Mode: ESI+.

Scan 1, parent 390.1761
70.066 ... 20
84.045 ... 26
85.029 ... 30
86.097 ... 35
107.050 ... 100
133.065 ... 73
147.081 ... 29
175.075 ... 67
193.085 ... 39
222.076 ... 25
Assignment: Composition C17H28NO9+; not identified further. Class: Fatty Acyls. Estimated probability 1.00. CE 27.5.
Peak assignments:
- 193.085 C11H13O3+
- 175.075 C11H11O2+
- 147.081 C10H11O+
- 133.065 C9H9O+
- 107.050 C7H7O+
- 85.029 C4H5O2+

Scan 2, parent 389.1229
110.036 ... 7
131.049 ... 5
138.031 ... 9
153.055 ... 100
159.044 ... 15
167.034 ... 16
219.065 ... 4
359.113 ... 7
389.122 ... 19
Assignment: Tentative composition C20H21O8+. Estimated probability 0.79. CE 27.5.
Peak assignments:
- 389.122 C20H21O8+ precursor
- 359.113 C19H19O7+ loss of CH2O
- 167.034 C8H7O4+
- 159.044 C10H7O2+
- 153.055 C8H9O3+
- 131.049 C9H7O+

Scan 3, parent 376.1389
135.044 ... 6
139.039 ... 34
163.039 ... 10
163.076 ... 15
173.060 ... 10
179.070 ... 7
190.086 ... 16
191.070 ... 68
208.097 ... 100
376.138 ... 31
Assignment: Composition C19H22NO7+; not identified further. Estimated probability 0.99. CE 27.5.
Peak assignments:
- 376.138 C19H22NO7+ precursor
- 208.097 C11H14NO3+
- 191.070 C11H11O3+
- 190.086 C11H12NO2+
- 179.070 C10H11O3+
- 173.060 C11H9O2+
- 163.076 C10H11O2+
- 163.039 C9H7O3+
- 139.039 C7H7O3+
- 135.044 C8H7O2+

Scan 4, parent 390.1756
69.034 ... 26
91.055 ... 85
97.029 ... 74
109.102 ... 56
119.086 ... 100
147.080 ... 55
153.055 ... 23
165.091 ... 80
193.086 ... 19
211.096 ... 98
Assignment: Likely formula C17H24O9 ([M+NH4]+, ion C17H28NO9+). Estimated probability 0.98. CE 27.5.
Peak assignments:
- 211.096 C11H15O4+
- 193.086 C11H13O3+
- 165.091 C10H13O2+
- 153.055 C8H9O3+
- 147.080 C10H11O+
- 119.086 C9H11+
- 109.102 C8H13+
- 97.029 C5H5O2+
- 91.055 C7H7+
- 69.034 C4H5O+

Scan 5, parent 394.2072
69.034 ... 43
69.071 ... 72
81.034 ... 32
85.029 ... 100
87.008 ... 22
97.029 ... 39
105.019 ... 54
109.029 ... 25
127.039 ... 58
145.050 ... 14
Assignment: Likely formula C17H28O9 ([M+NH4]+, ion C17H32NO9+). Estimated probability 0.98. CE 27.5.
Possible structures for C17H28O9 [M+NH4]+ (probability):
- C=CCCCCCCOC1OC(COC(=O)CC(=O)O)C(O)C(O)C1O (in silico) 0.14
- none of these 0.86
Peak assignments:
- 145.050 C6H9O4+
- 127.039 C6H7O3+
- 109.029 C6H5O2+
- 105.019 C3H5O4+
- 97.029 C5H5O2+
- 87.008 C3H3O3+
- 85.029 C4H5O2+
- 81.034 C5H5O+
- 69.071 C5H9+
- 69.034 C4H5O+

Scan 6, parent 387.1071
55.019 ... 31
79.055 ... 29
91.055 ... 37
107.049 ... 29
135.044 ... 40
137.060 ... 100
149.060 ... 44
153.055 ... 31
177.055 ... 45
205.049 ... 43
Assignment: Likely formula C20H18O8 ([M+H]+, ion C20H19O8+). Estimated probability 0.79. CE 27.5.
Peak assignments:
- 205.049 C11H9O4+
- 177.055 C10H9O3+
- 153.055 C8H9O3+
- 149.060 C9H9O2+
- 137.060 C8H9O2+
- 135.044 C8H7O2+
- 107.049 C7H7O+
- 91.055 C7H7+
- 79.055 C6H7+
- 55.019 C3H3O+

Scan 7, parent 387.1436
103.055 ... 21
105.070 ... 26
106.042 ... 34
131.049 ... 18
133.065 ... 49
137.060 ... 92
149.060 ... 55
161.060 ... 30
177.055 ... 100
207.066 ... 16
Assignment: Composition C21H23O7+; not identified further. Estimated probability 1.00. CE 27.5.
Possible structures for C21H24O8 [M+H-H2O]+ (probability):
- COc1cc(C=CC=O)ccc1OC(CO)C(O)c1cc(OC)c(O)c(OC)c1 0.16
- Nitidanin, COc1cc(C2Oc3cc(C=CCO)cc(OC)c3OC2CO)cc(OC)c1O 0.14
- none of these 0.70
Peak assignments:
- 207.066 C11H11O4+
- 177.055 C10H9O3+
- 161.060 C10H9O2+
- 149.060 C9H9O2+
- 137.060 C8H9O2+
- 133.065 C9H9O+
- 131.049 C9H7O+
- 106.042 C7H6O+•
- 105.070 C8H9+
- 103.055 C8H7+

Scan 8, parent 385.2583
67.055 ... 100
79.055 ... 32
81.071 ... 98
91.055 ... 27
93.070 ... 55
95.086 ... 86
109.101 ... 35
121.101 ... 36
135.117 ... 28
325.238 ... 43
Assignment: Composition C21H37O6+; not identified further. Estimated probability 0.99. CE 27.5.
Peak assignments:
- 325.238 C19H33O4+ loss of C2H4O2
- 135.117 C10H15+
- 121.101 C9H13+
- 109.101 C8H13+
- 95.086 C7H11+
- 93.070 C7H9+
- 91.055 C7H7+
- 81.071 C6H9+
- 79.055 C6H7+
- 67.055 C5H7+

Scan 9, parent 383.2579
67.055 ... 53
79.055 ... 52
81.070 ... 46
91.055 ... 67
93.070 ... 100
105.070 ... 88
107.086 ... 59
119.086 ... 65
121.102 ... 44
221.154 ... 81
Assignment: Likely formula C25H34O3 ([M+H]+, ion C25H35O3+). Estimated probability 0.74. CE 27.5.
Possible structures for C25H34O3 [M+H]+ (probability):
- 5,6-epoxy-3-hydroxy-5,6-dihydro-12'-apo-beta-caroten-12'-al, CC(C=O)=CC=CC=C(C)C=CC=C(C)C=CC12OC1(C)CC(O)CC2(C)C 0.25
- CC(C=O)=CC=CC=C(C)C=CC=C(C)C=C=C1C(C)(C)CC(O)CC1(C)O 0.04
- CC(C=CC=C(C)C=CC1=C(C)C(=O)C(O)CC1(C)C)=CC=CC=C(C)CO (in silico) 0.03
- none of these 0.68
Peak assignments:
- 221.154 C14H21O2+
- 121.102 C9H13+
- 119.086 C9H11+
- 107.086 C8H11+
- 105.070 C8H9+
- 93.070 C7H9+
- 91.055 C7H7+
- 81.070 C6H9+
- 79.055 C6H7+
- 67.055 C5H7+

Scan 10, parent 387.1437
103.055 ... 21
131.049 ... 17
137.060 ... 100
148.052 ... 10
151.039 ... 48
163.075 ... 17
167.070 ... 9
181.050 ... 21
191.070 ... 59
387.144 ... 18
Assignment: Composition C21H23O7+; not identified further. Estimated probability 1.00. CE 27.5.
Peak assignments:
- 387.144 C21H23O7+ precursor
- 191.070 C11H11O3+
- 181.050 C9H9O4+
- 167.070 C9H11O3+
- 163.075 C10H11O2+
- 151.039 C8H7O3+
- 148.052 C9H8O2+•
- 137.060 C8H9O2+
- 131.049 C9H7O+
- 103.055 C8H7+

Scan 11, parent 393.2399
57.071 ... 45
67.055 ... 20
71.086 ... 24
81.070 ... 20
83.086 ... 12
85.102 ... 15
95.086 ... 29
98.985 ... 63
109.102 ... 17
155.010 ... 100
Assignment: Composition C19H38O6P+; not identified further. Class: Glycerophospholipids. Estimated probability 1.00. CE 27.5.
Possible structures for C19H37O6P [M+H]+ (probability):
- CPA(16:0/0:0), CCCCCCCCCCCCCCCC(=O)OCC1COP(=O)(O)O1 0.30
- none of these 0.70
Peak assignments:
- 155.010 C3H8O5P+
- 109.102 C8H13+
- 98.985 H4O4P+
- 95.086 C7H11+
- 85.102 C6H13+
- 83.086 C6H11+
- 81.070 C6H9+
- 71.086 C5H11+
- 67.055 C5H7+
- 57.071 C4H9+

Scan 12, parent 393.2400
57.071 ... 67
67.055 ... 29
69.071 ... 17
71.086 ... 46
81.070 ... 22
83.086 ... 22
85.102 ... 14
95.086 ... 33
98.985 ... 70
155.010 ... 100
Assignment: Composition C19H38O6P+; not identified further. Class: Glycerophospholipids. Estimated probability 1.00. CE 27.5.
Possible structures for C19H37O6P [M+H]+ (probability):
- CPA(16:0/0:0), CCCCCCCCCCCCCCCC(=O)OCC1COP(=O)(O)O1 0.30
- none of these 0.70
Peak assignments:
- 155.010 C3H8O5P+
- 98.985 H4O4P+
- 95.086 C7H11+
- 85.102 C6H13+
- 83.086 C6H11+
- 81.070 C6H9+
- 71.086 C5H11+
- 69.071 C5H9+
- 67.055 C5H7+
- 57.071 C4H9+

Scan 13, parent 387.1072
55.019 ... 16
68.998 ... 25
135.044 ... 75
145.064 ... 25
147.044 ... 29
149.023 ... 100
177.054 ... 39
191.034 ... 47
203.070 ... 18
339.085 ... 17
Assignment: Likely formula C20H18O8 ([M+H]+, ion C20H19O8+). Estimated probability 0.98. CE 27.5.
Peak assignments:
- 203.070 C12H11O3+
- 191.034 C10H7O4+
- 177.054 C10H9O3+
- 149.023 C8H5O3+
- 147.044 C9H7O2+
- 145.064 C10H9O+
- 135.044 C8H7O2+
- 68.998 C3HO2+
- 55.019 C3H3O+

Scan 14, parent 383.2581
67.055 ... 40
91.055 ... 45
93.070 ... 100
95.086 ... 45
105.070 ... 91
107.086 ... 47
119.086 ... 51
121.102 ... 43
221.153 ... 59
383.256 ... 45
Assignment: Likely formula C25H34O3 ([M+H]+, ion C25H35O3+). Class: Prenol lipids. Estimated probability 0.74. CE 27.5.
Possible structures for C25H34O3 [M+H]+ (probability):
- 5,6-epoxy-3-hydroxy-5,6-dihydro-12'-apo-beta-caroten-12'-al, CC(C=O)=CC=CC=C(C)C=CC=C(C)C=CC12OC1(C)CC(O)CC2(C)C 0.25
- CC(C=O)=CC=CC=C(C)C=CC=C(C)C=C=C1C(C)(C)CC(O)CC1(C)O 0.04
- CC(C=CC=C(C)C=CC1=C(C)C(=O)C(O)CC1(C)C)=CC=CC=C(C)CO (in silico) 0.03
- none of these 0.68
Peak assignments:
- 383.256 C25H35O3+ precursor
- 221.153 C14H21O2+
- 121.102 C9H13+
- 119.086 C9H11+
- 107.086 C8H11+
- 105.070 C8H9+
- 95.086 C7H11+
- 93.070 C7H9+
- 91.055 C7H7+
- 67.055 C5H7+

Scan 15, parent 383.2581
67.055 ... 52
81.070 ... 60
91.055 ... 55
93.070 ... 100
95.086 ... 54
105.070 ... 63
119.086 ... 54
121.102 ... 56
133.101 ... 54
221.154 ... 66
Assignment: Likely formula C25H34O3 ([M+H]+, ion C25H35O3+). Estimated probability 0.73. CE 27.5.
Possible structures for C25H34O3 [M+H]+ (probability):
- 5,6-epoxy-3-hydroxy-5,6-dihydro-12'-apo-beta-caroten-12'-al, CC(C=O)=CC=CC=C(C)C=CC=C(C)C=CC12OC1(C)CC(O)CC2(C)C 0.25
- CC(C=O)=CC=CC=C(C)C=CC=C(C)C=C=C1C(C)(C)CC(O)CC1(C)O 0.04
- CC(C=CC=C(C)C=CC1=C(C)C(=O)C(O)CC1(C)C)=CC=CC=C(C)CO (in silico) 0.03
- none of these 0.68
Peak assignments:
- 221.154 C14H21O2+
- 133.101 C10H13+
- 121.102 C9H13+
- 119.086 C9H11+
- 105.070 C8H9+
- 95.086 C7H11+
- 93.070 C7H9+
- 91.055 C7H7+
- 81.070 C6H9+
- 67.055 C5H7+

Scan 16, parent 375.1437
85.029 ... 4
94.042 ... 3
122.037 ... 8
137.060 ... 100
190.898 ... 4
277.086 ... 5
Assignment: Likely formula C20H22O7 ([M+H]+, ion C20H23O7+). Estimated probability 0.88. CE 27.5.
Possible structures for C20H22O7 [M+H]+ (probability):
- Nortrachelogenin, COc1cc(CC2COC(=O)C2(O)Cc2ccc(O)c(OC)c2)ccc1O 0.30
- none of these 0.70
Peak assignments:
- 277.086 C18H13O3+ loss of C2H10O4
- 137.060 C8H9O2+
- 85.029 C4H5O2+

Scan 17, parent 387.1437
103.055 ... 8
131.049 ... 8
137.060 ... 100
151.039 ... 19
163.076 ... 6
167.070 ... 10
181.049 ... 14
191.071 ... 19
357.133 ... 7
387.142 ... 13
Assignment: Composition C21H23O7+; not identified further. Estimated probability 1.00. CE 27.5.
Peak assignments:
- 387.142 C21H23O7+ precursor
- 357.133 C20H21O6+ loss of CH2O
- 191.071 C11H11O3+
- 181.049 C9H9O4+
- 167.070 C9H11O3+
- 163.076 C10H11O2+
- 151.039 C8H7O3+
- 137.060 C8H9O2+
- 131.049 C9H7O+
- 103.055 C8H7+

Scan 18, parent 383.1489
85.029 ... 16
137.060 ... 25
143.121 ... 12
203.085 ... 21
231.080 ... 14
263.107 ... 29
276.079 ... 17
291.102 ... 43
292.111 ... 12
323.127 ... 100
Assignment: Composition C22H23O6+; not identified further. Estimated probability 1.00. CE 27.5.
Peak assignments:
- 323.127 C20H19O4+ loss of C2H4O2
- 291.102 C19H15O3+ loss of C3H8O3
- 276.079 C18H12O3+•
- 263.107 C18H15O2+
- 231.080 C17H11O+
- 137.060 C8H9O2+
- 85.029 C4H5O2+

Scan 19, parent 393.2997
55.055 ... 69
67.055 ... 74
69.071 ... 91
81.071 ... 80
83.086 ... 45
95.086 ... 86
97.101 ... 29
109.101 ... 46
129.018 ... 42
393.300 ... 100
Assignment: Composition C24H41O4+; not identified further. Estimated probability 0.99. CE 27.5.
Peak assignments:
- 393.300 C24H41O4+ precursor
- 129.018 C5H5O4+
- 109.101 C8H13+
- 97.101 C7H13+
- 95.086 C7H11+
- 83.086 C6H11+
- 81.071 C6H9+
- 69.071 C5H9+
- 67.055 C5H7+
- 55.055 C4H7+

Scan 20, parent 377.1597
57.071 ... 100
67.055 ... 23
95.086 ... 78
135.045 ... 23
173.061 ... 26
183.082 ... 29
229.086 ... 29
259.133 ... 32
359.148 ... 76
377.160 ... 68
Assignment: Composition C20H25O7+; not identified further. Estimated probability 0.98. CE 27.5.
Possible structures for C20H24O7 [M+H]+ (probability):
- CC1=C2C=C3OC4OC(=O)C(O)C45C(C(C)(C)C)CC(O)C35CC2OC1=O 0.19
- none of these 0.81
Peak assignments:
- 377.160 C20H25O7+ precursor
- 359.148 C20H23O6+ loss of H2O
- 259.133 C16H19O3+
- 229.086 C14H13O3+
- 173.061 C11H9O2+
- 135.045 C8H7O2+
- 95.086 C7H11+
- 67.055 C5H7+
- 57.071 C4H9+

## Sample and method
Species named by the depositors: Ginkgo biloba
MS platform: Q Exactive
Title: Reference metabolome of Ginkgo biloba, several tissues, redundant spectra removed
